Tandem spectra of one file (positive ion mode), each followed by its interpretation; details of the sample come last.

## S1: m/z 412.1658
strong (>30%): 74.0971 107.0495 [C7H7O+] 278.1288 [C17H16N3O+ (loss of C8H6O2)] 412.1656 [C25H22N3O3+ (precursor)]
medium (5-30%): 200.0827 [C11H10N3O+] 261.1013 288.1122 303.3397
weak (<5%): 57.0706 215.1315
Annotation: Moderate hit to Coelenteramide, OC(Cc1ccc(O)cc1)=Nc1ncc(-c2ccc(O)cc2)nc1Cc1ccccc1; C25H21N3O3 as [M+H]+. The formula is firmer than the structure. (Benzene and substituted derivatives). RT = 7.5 min

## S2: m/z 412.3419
strong (>30%): 74.0970 [C4H12N+]
medium (5-30%): 303.3206
weak (<5%): 71.0032 86.9829 291.3394
Annotation: Ion formula C24H46NO4+; adduct and structure open. (p = 0.97). RT = 10.1 min

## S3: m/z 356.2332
strong (>30%): 74.0970 [C4H12N+] 181.0647 [C13H9O+ (loss of C8H21N3O)]
medium (5-30%): 57.0706 [C4H9+] 238.1226 [C16H16NO+ (loss of C5H14N2O)] 266.1172
Annotation: Level 4: C21H29N3O2 | [M+H]+. RT = 5.7 min

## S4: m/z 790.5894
strong (>30%): 59.0499 [C3H7O+]
medium (5-30%): 57.0341 [C3H5O+] 60.0004 74.0969 97.0648 [C6H9O+] 117.0911 [C6H13O2+] 132.0546 303.3334 405.7036
weak (<5%): 59.9108 89.9881 209.1908 [C14H25O+] 391.9061
Annotation: Ion formula C39H84NO14+; adduct and structure open. (p = 0.98). RT = 9.6 min

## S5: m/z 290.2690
strong (>30%): 242.2478 [C15H32NO+ (loss of CH4O2)] 290.2692 [C16H36NO3+ (precursor)]
medium (5-30%): 56.0501 [C3H6N+] 57.0705 [C4H9+] 58.0658 [C3H8N+] 60.0450 [C2H6NO+] 74.0606 [C3H8NO+] 88.0764 [C4H10NO+] 118.0866 [C5H12NO2+ (loss of C11H24O)] 122.0814 [C4H12NO3+ (loss of C12H24)]
weak (<5%): 71.0862 [C5H11+] 107.9869 198.0990 272.2587 [C16H34NO2+ (loss of H2O)]
Annotation: Ion formula C16H36NO3+; adduct and structure open. (p = 0.99). RT = 7.2 min

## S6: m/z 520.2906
strong (>30%): 74.0970 [C4H12N+]
medium (5-30%): 57.0706 [C4H9+] 218.1674 [C10H21FN3O+]
weak (<5%): 179.1613 [C10H21F2+] 260.1526 467.0219
Annotation: Ion C27H37F3N5O2+; neutral C27H36F3N5O2, RDBE 11; structure open. RT = 7.0 min

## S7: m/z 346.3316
strong (>30%): 284.2949 [C18H38NO+ (loss of C2H6O2)] 346.3316 [C20H44NO3+ (precursor)]
medium (5-30%): 57.0705 [C4H9+] 70.0657 [C4H8N+] 71.0863 [C5H11+] 74.0968 [C4H12N+] 88.0763 [C4H10NO+] 102.0916 [C5H12NO+] 216.9713 303.3256 328.3206
weak (<5%): 72.0158 91.0548 [C7H7+] 118.0861 [C5H12NO2+] 146.0812 194.0194 227.2003 301.3494
Annotation: Ion formula C20H44NO3+; adduct and structure open. (p = 1.00). RT = 8.3 min.
Candidates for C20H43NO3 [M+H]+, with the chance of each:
- 2-[2-(2-hydroxyethoxy)ethyl-tetradecylamino]ethanol, CCCCCCCCCCCCCCN(CCO)CCOCCO, p=53%
- not listed, p=47%

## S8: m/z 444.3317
strong (>30%): 57.0706 [C4H9+] 89.0602 121.0649 [C8H9O+] 133.0859 165.0909 [C10H13O2+] 315.1802 [C16H27O6+ (loss of C8H19N)]
medium (5-30%): 74.0970 93.0704 [C7H9+] 147.0802 [C10H11O+] 177.1113 209.1171 [C12H17O3+] 233.1903 [C16H25O+] 277.2162
weak (<5%): 87.0443 [C4H7O2+] 227.1274 [C12H19O4+]
Annotation: Ion formula C24H46NO6+; adduct and structure open. Class: Benzene and substituted derivatives. (p = 1.00). RT = 10.0 min

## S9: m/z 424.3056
strong (>30%): 74.0971 [C4H12N+]
medium (5-30%): 57.0705 [C4H9+] 218.0483 303.3238
weak (<5%): 115.9749 211.0440 420.4618
Annotation: Ion formula C24H42NO5+; adduct and structure open. (p = 0.90). RT = 8.1 min

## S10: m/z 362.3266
strong (>30%): 300.2899 [C18H38NO2+ (loss of C2H6O2)] 362.3265 [C20H44NO4+ (precursor)]
medium (5-30%): 57.0707 [C4H9+] 70.0657 [C4H8N+] 74.0972 [C4H12N+] 132.1021 [C6H14NO2+] 146.1177 [C7H16NO2+] 256.2643 [C16H34NO+ (loss of C4H10O3)]
weak (<5%): 72.0812 84.0813 88.0761 [C4H10NO+] 212.2367
Annotation: Ion formula C20H44NO4+; adduct and structure open. Class: Organonitrogen compounds. (p = 0.93). RT = 7.2 min

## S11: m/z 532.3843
strong (>30%): 57.0706 [C4H9+] 74.0970 89.0602 121.0648 [C8H9O+] 133.0860
medium (5-30%): 87.0442 [C4H7O2+] 147.0800 [C10H11O+] 165.0910 [C10H13O2+] 177.1116 209.1165 233.1891 277.2165 [C18H29O2+] 403.2326 [C20H35O8+ (loss of C8H19N)] 492.5761
weak (<5%): 80.9480 124.9111 390.0775
Annotation: Ion formula C28H54NO8+; adduct and structure open. (p = 1.00). RT = 10.0 min

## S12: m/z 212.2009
strong (>30%): 212.2009 [C13H26NO+ (precursor)]
medium (5-30%): 71.0860 [C5H11+ (loss of C8H15NO)] 81.0704 [C6H9+ (loss of C7H17NO)] 155.1425 [C10H19O+ (loss of C3H7N)]
weak (<5%): 51.0433 57.0706 [C4H9+ (loss of C9H17NO)] 69.0704 [C5H9+ (loss of C8H17NO)] 85.1016 [C6H13+ (loss of C7H13NO)] 95.0859 [C7H11+ (loss of C6H15NO)] 124.0844 154.0951 166.1320
Annotation: Ion formula C13H26NO+; adduct and structure open. (p = 1.00). RT = 6.3 min

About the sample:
Source given for the study: environmental samples
Mass spectrometer: Q Exactive
Study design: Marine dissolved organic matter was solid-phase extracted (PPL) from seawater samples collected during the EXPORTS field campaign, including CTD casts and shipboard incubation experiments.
Run details: setting: CTD cast seawater; method: LC-MS/MS positive mode, Q Exactive; material: seawater dissolved organic matter (PPL extract)
Data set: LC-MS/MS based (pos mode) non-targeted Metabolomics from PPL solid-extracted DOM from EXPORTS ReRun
Keywords: dom, EXPORTS, Marine Metabolomics
